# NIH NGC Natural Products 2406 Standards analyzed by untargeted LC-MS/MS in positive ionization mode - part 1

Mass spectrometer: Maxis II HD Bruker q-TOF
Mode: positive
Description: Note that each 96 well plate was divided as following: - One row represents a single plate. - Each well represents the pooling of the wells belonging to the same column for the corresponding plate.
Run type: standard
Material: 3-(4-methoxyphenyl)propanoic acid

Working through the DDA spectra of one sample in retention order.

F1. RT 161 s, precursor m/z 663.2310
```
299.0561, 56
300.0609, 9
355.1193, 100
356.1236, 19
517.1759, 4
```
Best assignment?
C32H39O15+; most likely C32H38O15 as [M+H]+. No structure assigned. Likely class: Flavonoids. Estimated probability 1.00.
Possible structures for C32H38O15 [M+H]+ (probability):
  Epimedoside A, CC(C)=CCc1c(OC2OC(CO)C(O)C(O)C2O)cc(O)c2c(=O)c(OC3OC(C)C(O)C(O)C3O)c(-c3ccc(O)cc3)oc12 0.17
  something else 0.83

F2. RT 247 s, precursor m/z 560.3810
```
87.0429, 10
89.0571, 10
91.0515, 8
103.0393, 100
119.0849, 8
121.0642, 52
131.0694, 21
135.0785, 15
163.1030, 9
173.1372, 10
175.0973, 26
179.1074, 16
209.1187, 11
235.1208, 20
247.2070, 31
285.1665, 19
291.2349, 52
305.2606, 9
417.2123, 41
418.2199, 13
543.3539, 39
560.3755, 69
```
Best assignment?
Composition C29H54NO9+; not identified further. Estimated probability 0.97.

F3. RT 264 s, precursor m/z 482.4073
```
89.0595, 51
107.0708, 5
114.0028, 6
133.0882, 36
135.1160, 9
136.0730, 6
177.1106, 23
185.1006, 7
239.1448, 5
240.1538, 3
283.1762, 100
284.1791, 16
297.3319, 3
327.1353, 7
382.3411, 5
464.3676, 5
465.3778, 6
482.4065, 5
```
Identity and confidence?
Composition C25H56NO7+; not identified further. Likely class: Organooxygen compounds. Estimated probability 1.00.
